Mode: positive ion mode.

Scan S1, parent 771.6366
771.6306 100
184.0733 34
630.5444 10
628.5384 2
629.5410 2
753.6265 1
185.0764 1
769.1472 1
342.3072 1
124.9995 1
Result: Fragments are those of a sphingomyelin. Mass fits SM 39:2;O2, C44H87N2O6P, as [M+H]+. RT 7.0 min.
Peak formulas, by exact mass: 184.0733: C5H15NO4P+; 771.6306: C44H88N2O6P+ precursor

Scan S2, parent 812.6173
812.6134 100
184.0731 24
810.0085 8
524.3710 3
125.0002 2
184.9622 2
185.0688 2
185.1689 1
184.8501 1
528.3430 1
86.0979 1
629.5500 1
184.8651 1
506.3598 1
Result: phosphatidylcholine; PC 38:3; C46H86NO8P; [M+H]+. Only the total of carbons and double bonds is known. RT 7.0 min.
Peak formulas, by exact mass: 125.0002: C2H6O4P+; 184.0731: C5H15NO4P+; 524.3710: C26H55NO7P+; 528.3430: C28H51NO6P+; 629.5500: C41H73O4+ (loss of C5H14NO4P); 812.6134: C46H87NO8P+ precursor

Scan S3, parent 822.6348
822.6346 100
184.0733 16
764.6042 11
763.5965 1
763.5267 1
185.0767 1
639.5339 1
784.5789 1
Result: Level 3: PC O-40:5 | C48H88NO7P | [M+H]+. RT 7.1 min.
Peak formulas, by exact mass: 184.0733: C5H15NO4P+; 763.5965: C46H84O6P+ (loss of C2H5NO); 764.6042: C46H85O6P+•; 822.6346: C48H89NO7P+ precursor

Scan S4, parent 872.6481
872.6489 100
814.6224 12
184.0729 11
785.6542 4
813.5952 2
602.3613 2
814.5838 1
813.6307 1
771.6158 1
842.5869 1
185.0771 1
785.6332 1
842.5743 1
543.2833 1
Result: Level 3: PC O-44:8 | C52H90NO7P | [M+H]+. RT 7.1 min.
Peak formulas, by exact mass: 184.0729: C5H15NO4P+; 602.3613: C34H53NO6P+; 814.6224: C50H87O6P+•; 872.6489: C52H91NO7P+ precursor

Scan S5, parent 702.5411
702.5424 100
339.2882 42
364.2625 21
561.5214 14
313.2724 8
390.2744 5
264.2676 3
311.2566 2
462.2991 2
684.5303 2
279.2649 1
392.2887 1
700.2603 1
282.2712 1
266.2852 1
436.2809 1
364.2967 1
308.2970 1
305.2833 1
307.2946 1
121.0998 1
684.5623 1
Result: Ion C39H77NO7P+, likely [M+H]+ of C39H76NO7P; structure open. Class: Glycerophospholipids. Estimated probability 1.00. RT 7.1 min.
Peak formulas, by exact mass: 264.2676: C18H34N+; 311.2566: C19H35O3+; 313.2724: C19H37O3+; 339.2882: C21H39O3+; 390.2744: C20H41NO4P+; 462.2991: C23H45NO6P+; 561.5214: C37H69O3+ (loss of C2H8NO4P); 702.5424: C39H77NO7P+ precursor

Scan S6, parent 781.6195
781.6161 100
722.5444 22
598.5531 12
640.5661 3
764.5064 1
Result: Ion C43H87N2NaO6P+, likely [M+Na]+ of C43H87N2O6P; structure open. Class: Sphingolipids. Estimated probability 0.90. RT 7.2 min.
Peak formulas, by exact mass: 722.5444: C40H78NNaO6P+ (loss of C3H9N); 781.6161: C43H87N2NaO6P+ precursor

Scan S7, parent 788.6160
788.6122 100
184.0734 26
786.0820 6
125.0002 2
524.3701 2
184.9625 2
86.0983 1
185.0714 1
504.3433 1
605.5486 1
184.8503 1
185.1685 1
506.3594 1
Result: Fragments are those of a phosphatidylcholine. Mass fits PC 36:1, C44H86NO8P, as [M+H]+. RT 7.2 min.
Peak formulas, by exact mass: 125.0002: C2H6O4P+; 184.0734: C5H15NO4P+; 524.3701: C26H55NO7P+; 788.6122: C44H87NO8P+ precursor

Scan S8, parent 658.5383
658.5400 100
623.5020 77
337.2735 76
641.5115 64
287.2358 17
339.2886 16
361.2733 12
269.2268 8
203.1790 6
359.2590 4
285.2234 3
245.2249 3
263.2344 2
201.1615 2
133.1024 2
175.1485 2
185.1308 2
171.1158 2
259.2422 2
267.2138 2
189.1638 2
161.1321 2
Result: diacylglycerol; DG 18:2_20:4; C41H68O5; [M+NH4]+. Double-bond positions are not determined. RT 7.3 min.
Peak formulas, by exact mass: 203.1790: C15H23+; 269.2268: C20H29+; 287.2358: C20H31O+; 337.2735: C21H37O3+; 339.2886: C21H39O3+; 359.2590: C23H35O3+; 361.2733: C23H37O3+; 623.5020: C41H67O4+ (loss of H2O + NH3); 641.5115: C41H69O5+ (loss of NH3); 658.5400: C41H72NO5+ precursor

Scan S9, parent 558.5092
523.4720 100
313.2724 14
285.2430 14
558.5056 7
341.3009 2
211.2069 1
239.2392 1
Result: Best ion formula, uncertain: C33H68NO5+. RT 7.4 min.
Peak formulas, by exact mass: 285.2430: C17H33O3+; 313.2724: C19H37O3+; 523.4720: C33H63O4+ (loss of H2O + NH3); 558.5056: C33H68NO5+ precursor

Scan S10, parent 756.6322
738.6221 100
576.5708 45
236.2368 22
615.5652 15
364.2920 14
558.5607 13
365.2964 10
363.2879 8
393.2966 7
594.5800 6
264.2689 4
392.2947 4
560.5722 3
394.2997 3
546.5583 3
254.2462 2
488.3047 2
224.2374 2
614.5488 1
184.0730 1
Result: Ion C44H86NO8+, likely [M+H]+ of C44H85NO8; structure open. Class: Sphingolipids. Estimated probability 0.98. RT 7.4 min.
Peak formulas, by exact mass: 236.2368: C16H30N+; 264.2689: C18H34N+; 363.2879: C23H39O3+; 558.5607: C38H72NO+ (loss of C6H14O7); 576.5708: C38H74NO2+ (loss of C6H12O6); 594.5800: C38H76NO3+ (loss of C6H10O5); 738.6221: C44H84NO7+ (loss of H2O)

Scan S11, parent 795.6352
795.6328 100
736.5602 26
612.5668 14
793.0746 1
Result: Ion C44H89N2NaO6P+, likely [M+Na]+ of C44H89N2O6P; structure open. Class: Sphingolipids. Estimated probability 0.95. RT 7.4 min.
Peak formulas, by exact mass: 736.5602: C41H80NNaO6P+ (loss of C3H9N); 795.6328: C44H89N2NaO6P+ precursor

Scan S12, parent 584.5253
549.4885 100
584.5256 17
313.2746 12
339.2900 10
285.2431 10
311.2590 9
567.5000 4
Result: Ion C35H70NO5+, likely [M+NH4]+ of C35H66O5; structure open. Class: Glycerolipids. Estimated probability 1.00. RT 7.5 min.
Peak formulas, by exact mass: 285.2431: C17H33O3+; 311.2590: C19H35O3+; 313.2746: C19H37O3+; 339.2900: C21H39O3+; 549.4885: C35H65O4+ (loss of H2O + NH3); 567.5000: C35H67O5+ (loss of NH3); 584.5256: C35H70NO5+ precursor

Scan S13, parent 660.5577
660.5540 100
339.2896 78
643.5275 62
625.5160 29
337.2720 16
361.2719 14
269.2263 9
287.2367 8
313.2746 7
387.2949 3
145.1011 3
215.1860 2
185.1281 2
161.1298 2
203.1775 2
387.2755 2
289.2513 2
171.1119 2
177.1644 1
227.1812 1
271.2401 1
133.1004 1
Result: [M+NH4]+ of DG 18:1_20:4, C41H70O5 (rule-based lipid annotation). Double-bond positions are not determined. RT 7.6 min.
Peak formulas, by exact mass: 269.2263: C20H29+; 287.2367: C20H31O+; 313.2746: C19H37O3+; 337.2720: C21H37O3+; 339.2896: C21H39O3+; 361.2719: C23H37O3+; 625.5160: C41H69O4+ (loss of H2O + NH3); 643.5275: C41H71O5+ (loss of NH3); 660.5540: C41H74NO5+ precursor

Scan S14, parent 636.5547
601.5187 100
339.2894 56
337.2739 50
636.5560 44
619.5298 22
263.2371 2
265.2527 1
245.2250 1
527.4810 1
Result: [M+NH4]+ of DG 18:1_18:2, C39H70O5 (rule-based lipid annotation). RT 7.7 min.
Peak formulas, by exact mass: 337.2739: C21H37O3+; 339.2894: C21H39O3+; 601.5187: C39H69O4+ (loss of H2O + NH3); 619.5298: C39H71O5+ (loss of NH3); 636.5560: C39H74NO5+ precursor

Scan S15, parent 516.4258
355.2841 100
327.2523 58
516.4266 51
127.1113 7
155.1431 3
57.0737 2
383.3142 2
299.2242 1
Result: Ion formula C29H58NO6+; adduct and structure open. Class: Glycerolipids. Estimated probability 1.00. RT 7.8 min.
Peak formulas, by exact mass: 127.1113: C8H15O+; 327.2523: C19H35O4+ (loss of C10H23NO2); 355.2841: C21H39O4+ (loss of C8H19NO2); 516.4266: C29H58NO6+ precursor

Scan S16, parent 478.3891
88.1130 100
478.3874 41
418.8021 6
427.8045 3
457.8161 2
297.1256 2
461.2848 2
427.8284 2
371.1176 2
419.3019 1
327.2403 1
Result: Ion formula C29H52NO4+; adduct and structure open. Estimated probability 0.97. RT 7.9 min.
Peak formulas, by exact mass: 88.1130: C5H14N+; 478.3874: C29H52NO4+ precursor

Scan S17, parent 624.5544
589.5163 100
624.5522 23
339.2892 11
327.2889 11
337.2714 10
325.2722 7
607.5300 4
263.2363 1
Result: Ion C38H74NO5+, likely [M+NH4]+ of C38H70O5; structure open. Class: Glycerolipids. Estimated probability 0.98. RT 7.9 min.
Peak formulas, by exact mass: 325.2722: C20H37O3+; 327.2889: C20H39O3+; 339.2892: C21H39O3+; 589.5163: C38H69O4+ (loss of H2O + NH3); 624.5522: C38H74NO5+ precursor

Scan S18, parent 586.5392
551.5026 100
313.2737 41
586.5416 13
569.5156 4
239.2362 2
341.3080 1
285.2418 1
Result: Fragments are those of a diacylglycerol. Mass fits DG 16:0_16:0, C35H68O5, as [M+NH4]+. RT 7.9 min.
Peak formulas, by exact mass: 313.2737: C19H37O3+; 551.5026: C35H67O4+ (loss of H2O + NH3); 586.5416: C35H72NO5+ precursor

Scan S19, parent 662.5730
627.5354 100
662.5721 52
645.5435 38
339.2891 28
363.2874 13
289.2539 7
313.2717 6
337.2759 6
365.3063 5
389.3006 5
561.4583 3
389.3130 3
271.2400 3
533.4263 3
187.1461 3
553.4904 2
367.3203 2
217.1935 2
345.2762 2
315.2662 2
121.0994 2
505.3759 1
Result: Fragments are those of a diacylglycerol. Mass fits DG 38:4, C41H72O5, as [M+NH4]+. RT 8.0 min.
Peak formulas, by exact mass: 289.2539: C20H33O+; 337.2759: C21H37O3+; 339.2891: C21H39O3+; 363.2874: C23H39O3+; 365.3063: C23H41O3+; 627.5354: C41H71O4+ (loss of H2O + NH3); 645.5435: C41H73O5+ (loss of NH3); 662.5721: C41H76NO5+ precursor

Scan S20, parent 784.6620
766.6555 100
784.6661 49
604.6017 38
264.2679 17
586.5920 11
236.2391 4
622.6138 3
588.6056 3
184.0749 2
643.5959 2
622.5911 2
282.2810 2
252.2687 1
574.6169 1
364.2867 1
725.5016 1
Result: Ion C46H90NO8+, likely [M+H]+ of C46H89NO8; structure open. Class: Sphingolipids. Estimated probability 1.00. RT 8.0 min.
Peak formulas, by exact mass: 264.2679: C18H34N+; 586.5920: C40H76NO+ (loss of C6H14O7); 604.6017: C40H78NO2+ (loss of C6H12O6); 766.6555: C46H88NO7+ (loss of H2O); 784.6661: C46H90NO8+ precursor

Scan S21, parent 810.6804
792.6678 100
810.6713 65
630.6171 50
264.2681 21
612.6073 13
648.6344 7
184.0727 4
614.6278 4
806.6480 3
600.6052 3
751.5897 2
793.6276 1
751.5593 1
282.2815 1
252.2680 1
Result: Level 3: C48H91NO8 | [M+H]+ | HexCer 18:1;O2/24:1 or isomer. Class: hexosylceramide. RT 8.0 min.
Peak formulas, by exact mass: 252.2680: C17H34N+; 264.2681: C18H34N+; 282.2815: C18H36NO+; 600.6052: C41H78NO+; 612.6073: C42H78NO+ (loss of C6H14O7); 630.6171: C42H80NO2+ (loss of C6H12O6); 792.6678: C48H90NO7+ (loss of H2O)

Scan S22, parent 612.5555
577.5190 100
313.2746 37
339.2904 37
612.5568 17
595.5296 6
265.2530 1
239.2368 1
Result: [M+NH4]+ of DG 16:0_18:1, C37H70O5 (rule-based lipid annotation). RT 8.0 min.
Peak formulas, by exact mass: 313.2746: C19H37O3+; 339.2904: C21H39O3+; 577.5190: C37H69O4+ (loss of H2O + NH3); 595.5296: C37H71O5+ (loss of NH3); 612.5568: C37H74NO5+ precursor

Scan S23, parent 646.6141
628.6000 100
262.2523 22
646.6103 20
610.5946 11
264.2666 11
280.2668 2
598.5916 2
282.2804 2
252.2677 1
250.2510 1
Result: Ion formula C42H80NO3+; adduct and structure open. Class: Sphingolipids. Estimated probability 0.99. RT 8.2 min.
Peak formulas, by exact mass: 262.2523: C18H32N+; 610.5946: C42H76NO+ (loss of 2 H2O); 628.6000: C42H78NO2+ (loss of H2O); 646.6103: C42H80NO3+ precursor

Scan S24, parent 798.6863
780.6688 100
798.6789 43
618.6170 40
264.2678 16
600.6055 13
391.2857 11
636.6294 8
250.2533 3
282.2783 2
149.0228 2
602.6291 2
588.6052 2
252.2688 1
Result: Ion C47H92NO8+, likely [M+H]+ of C47H91NO8; structure open. Class: Sphingolipids. Estimated probability 1.00. RT 8.2 min.
Peak formulas, by exact mass: 264.2678: C18H34N+; 391.2857: C24H39O4+; 600.6055: C41H78NO+ (loss of C6H14O7); 618.6170: C41H80NO2+ (loss of C6H12O6); 636.6294: C41H82NO3+ (loss of C6H10O5); 780.6688: C47H90NO7+ (loss of H2O); 798.6789: C47H92NO8+ precursor

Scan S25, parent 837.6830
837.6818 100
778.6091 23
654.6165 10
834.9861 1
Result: [M+Na]+ of SM 42:1;O2, C47H95N2O6P. Estimated probability 0.94. RT 8.2 min.
Peak formulas, by exact mass: 778.6091: C44H86NNaO6P+ (loss of C3H9N); 837.6818: C47H95N2NaO6P+ precursor

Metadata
Sample: run type: pooled QC; method: positive mode
Study: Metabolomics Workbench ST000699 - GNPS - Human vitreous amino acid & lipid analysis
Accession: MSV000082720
